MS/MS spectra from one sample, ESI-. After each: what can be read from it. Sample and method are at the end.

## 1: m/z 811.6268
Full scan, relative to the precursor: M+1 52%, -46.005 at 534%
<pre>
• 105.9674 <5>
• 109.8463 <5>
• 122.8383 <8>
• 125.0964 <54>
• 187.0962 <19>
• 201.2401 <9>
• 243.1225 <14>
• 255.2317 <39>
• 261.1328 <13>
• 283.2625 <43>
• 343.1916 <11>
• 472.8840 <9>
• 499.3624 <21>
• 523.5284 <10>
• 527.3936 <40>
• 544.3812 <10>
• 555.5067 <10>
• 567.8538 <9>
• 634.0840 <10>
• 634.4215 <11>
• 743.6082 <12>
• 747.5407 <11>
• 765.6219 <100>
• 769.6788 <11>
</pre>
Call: The ion is C47H87O10-. Observed at 548 s. CE 35.
Peak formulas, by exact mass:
m/z 765.6219 C46H85O8-
m/z 743.6082 C43H83O9-
m/z 527.3936 C30H55O7-
m/z 499.3624 C28H51O7-
m/z 343.1916 C21H27O4-
m/z 283.2625 C18H35O2-
m/z 261.1328 C12H21O6-
m/z 255.2317 C16H31O2-
m/z 243.1225 C12H19O5-
m/z 187.0962 C9H15O4-
m/z 125.0964 C8H13O-

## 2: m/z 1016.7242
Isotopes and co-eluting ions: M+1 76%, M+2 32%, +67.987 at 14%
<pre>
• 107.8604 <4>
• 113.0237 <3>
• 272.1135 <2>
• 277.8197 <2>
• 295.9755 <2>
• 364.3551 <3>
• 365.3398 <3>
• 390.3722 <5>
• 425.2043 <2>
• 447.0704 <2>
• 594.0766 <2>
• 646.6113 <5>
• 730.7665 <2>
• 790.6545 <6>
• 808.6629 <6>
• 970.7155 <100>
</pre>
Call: The ion is C55H102NO15-. Observed at 529 s. CE 35.
Peak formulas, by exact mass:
m/z 970.7155 C54H100NO13-
m/z 808.6629 C48H90NO8-
m/z 790.6545 C48H88NO7-
m/z 646.6113 C42H80NO3-
m/z 390.3722 C26H48NO-

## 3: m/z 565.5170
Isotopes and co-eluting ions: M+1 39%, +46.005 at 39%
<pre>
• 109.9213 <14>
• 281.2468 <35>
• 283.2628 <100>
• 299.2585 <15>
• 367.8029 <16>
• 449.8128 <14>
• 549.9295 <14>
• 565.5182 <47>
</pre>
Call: The ion is C36H69O4-. Observed at 525 s. CE 35.
Peak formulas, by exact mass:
m/z 565.5182 C36H69O4- (precursor)
m/z 299.2585 C18H35O3-
m/z 283.2628 C18H35O2-
m/z 281.2468 C18H33O2-

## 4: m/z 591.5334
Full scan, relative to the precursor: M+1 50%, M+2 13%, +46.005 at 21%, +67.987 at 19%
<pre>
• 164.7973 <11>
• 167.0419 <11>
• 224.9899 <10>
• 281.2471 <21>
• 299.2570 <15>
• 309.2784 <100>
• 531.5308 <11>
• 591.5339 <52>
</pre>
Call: The ion is C38H71O4-. Observed at 526 s. CE 35.
Peak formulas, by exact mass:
m/z 591.5339 C38H71O4- (precursor)
m/z 309.2784 C20H37O2-
m/z 299.2570 C18H35O3-
m/z 281.2471 C18H33O2-

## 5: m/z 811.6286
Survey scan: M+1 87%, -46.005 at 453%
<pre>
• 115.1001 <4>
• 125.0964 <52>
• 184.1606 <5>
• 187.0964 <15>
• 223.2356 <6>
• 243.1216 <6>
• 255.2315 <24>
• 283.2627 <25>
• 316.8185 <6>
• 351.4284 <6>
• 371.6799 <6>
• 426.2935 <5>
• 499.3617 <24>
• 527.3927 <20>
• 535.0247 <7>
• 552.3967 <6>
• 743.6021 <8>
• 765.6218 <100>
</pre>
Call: The ion is C47H87O10-. Observed at 543 s. CE 35.
Peak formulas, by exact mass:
m/z 765.6218 C46H85O8-
m/z 743.6021 C43H83O9-
m/z 527.3927 C30H55O7-
m/z 499.3617 C28H51O7-
m/z 283.2627 C18H35O2-
m/z 255.2315 C16H31O2-
m/z 243.1216 C12H19O5-
m/z 187.0964 C9H15O4-
m/z 125.0964 C8H13O-

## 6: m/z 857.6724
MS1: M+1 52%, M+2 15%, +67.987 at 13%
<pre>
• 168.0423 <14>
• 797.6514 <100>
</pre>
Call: Lipid SM 42:2;O2 (C47H93N2O6P, [M+HCOO]-); chains and positions are not fixed. Observed at 541 s. CE 35.
Peak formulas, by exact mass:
m/z 797.6514 C46H90N2O6P-
m/z 168.0423 C4H11NO4P-

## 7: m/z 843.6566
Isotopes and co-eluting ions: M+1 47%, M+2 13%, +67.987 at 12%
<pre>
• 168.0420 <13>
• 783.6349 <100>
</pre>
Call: Lipid SM 41:2;O2 (C46H91N2O6P, [M+HCOO]-); chains and positions are not fixed. Observed at 524 s. CE 35.
Peak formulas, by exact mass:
m/z 783.6349 C45H88N2O6P-
m/z 168.0420 C4H11NO4P-

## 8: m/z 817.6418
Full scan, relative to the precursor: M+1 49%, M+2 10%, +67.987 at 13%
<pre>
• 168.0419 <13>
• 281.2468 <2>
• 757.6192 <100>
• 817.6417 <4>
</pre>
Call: Fragments are those of a sphingomyelin. Mass fits SM 39:1;O2, C44H89N2O6P, as [M+HCOO]-. Observed at 525 s. CE 35.
Peak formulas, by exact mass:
m/z 817.6417 C45H90N2O8P- (precursor)
m/z 757.6192 C43H86N2O6P-
m/z 168.0419 C4H11NO4P-

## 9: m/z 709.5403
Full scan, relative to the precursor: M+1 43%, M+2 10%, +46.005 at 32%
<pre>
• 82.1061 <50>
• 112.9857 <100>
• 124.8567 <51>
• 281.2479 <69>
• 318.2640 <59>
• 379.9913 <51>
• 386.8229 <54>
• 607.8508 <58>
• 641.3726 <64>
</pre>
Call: No annotation. Observed at 547 s. CE 35.

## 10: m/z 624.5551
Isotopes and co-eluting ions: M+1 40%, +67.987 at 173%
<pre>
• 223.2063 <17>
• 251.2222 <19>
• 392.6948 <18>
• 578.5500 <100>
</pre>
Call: The ion is C38H74NO5-. Observed at 540 s. CE 35.
Peak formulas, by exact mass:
m/z 578.5500 C37H72NO3-
m/z 223.2063 C15H27O-

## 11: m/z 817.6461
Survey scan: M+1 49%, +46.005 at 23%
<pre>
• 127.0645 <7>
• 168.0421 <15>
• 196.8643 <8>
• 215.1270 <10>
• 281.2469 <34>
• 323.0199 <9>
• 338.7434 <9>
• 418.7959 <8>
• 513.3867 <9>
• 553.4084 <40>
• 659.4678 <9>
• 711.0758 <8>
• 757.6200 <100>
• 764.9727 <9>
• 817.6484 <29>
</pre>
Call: Fragments are those of a sphingomyelin. Mass fits SM 39:1;O2, C44H89N2O6P, as [M+HCOO]-. Observed at 528 s. CE 35.
Peak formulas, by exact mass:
m/z 817.6484 C45H90N2O8P- (precursor)
m/z 757.6200 C43H86N2O6P-
m/z 659.4678 C36H68O8P-
m/z 281.2469 C18H33O2-
m/z 215.1270 C11H19O4-
m/z 168.0421 C4H11NO4P-

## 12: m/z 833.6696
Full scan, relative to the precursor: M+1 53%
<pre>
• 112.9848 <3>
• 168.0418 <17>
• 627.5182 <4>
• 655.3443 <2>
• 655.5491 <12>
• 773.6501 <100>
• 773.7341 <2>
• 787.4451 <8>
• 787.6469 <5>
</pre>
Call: Level 3: SM 40:0;O2 | C45H93N2O6P | [M+HCOO]-. Observed at 553 s. CE 35.
Peak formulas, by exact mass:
m/z 773.6501 C44H90N2O6P-
m/z 168.0418 C4H11NO4P-

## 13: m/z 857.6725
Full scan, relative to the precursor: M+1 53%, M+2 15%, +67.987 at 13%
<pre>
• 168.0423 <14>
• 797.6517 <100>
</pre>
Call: Lipid SM 42:2;O2 (C47H93N2O6P, [M+HCOO]-); chains and positions are not fixed. Observed at 544 s. CE 35.
Peak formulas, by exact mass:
m/z 797.6517 C46H90N2O6P-
m/z 168.0423 C4H11NO4P-

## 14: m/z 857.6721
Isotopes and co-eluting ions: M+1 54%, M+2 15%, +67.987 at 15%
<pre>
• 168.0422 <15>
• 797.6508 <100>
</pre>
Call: Lipid SM 42:2;O2 (C47H93N2O6P, [M+HCOO]-); chains and positions are not fixed. Observed at 536 s. CE 35.
Peak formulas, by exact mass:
m/z 797.6508 C46H90N2O6P-
m/z 168.0422 C4H11NO4P-

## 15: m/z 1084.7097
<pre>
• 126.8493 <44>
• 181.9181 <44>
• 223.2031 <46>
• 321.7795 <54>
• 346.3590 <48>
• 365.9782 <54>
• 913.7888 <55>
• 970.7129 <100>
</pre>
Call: The ion is C56H103NNaO17-. This ion alone may not settle the call. Observed at 537 s. CE 35.
Peak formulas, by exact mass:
m/z 223.2031 C13H28NaO-

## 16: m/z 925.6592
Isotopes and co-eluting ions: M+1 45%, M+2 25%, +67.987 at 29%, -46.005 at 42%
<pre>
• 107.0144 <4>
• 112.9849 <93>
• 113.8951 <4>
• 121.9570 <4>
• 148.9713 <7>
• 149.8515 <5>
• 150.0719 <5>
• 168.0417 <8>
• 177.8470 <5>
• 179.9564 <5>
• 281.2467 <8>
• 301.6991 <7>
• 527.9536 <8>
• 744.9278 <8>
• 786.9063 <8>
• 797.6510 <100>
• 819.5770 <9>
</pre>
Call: The ion is C49H95N2NaO10P-. This ion alone may not settle the call. Observed at 535 s. CE 35.
Peak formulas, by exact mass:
m/z 112.9849 C2H2NaO4-

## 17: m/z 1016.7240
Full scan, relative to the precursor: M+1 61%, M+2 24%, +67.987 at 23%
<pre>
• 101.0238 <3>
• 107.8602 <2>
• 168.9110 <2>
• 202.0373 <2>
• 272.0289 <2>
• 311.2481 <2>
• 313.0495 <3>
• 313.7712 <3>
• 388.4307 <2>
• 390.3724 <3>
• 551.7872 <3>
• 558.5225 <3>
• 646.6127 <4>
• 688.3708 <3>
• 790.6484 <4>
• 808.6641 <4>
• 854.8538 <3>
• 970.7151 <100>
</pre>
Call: The ion is C55H102NO15-. Observed at 535 s. CE 35.
Peak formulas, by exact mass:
m/z 970.7151 C54H100NO13-
m/z 646.6127 C42H80NO3-

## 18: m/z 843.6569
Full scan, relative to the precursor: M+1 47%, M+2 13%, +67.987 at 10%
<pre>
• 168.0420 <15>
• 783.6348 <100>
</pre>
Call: Fragments are those of a sphingomyelin. Mass fits SM 41:2;O2, C46H91N2O6P, as [M+HCOO]-. Observed at 521 s. CE 35.
Peak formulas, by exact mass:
m/z 783.6348 C45H88N2O6P-
m/z 168.0420 C4H11NO4P-

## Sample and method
Instrument: Obitrap ID-X Tribrid
Study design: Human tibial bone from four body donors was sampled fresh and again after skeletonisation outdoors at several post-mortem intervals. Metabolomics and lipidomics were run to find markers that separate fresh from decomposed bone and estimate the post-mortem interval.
Run type: pooled QC
Method: HILIC, negative ESI, metabolomics
Sample: material: Bone
Dataset: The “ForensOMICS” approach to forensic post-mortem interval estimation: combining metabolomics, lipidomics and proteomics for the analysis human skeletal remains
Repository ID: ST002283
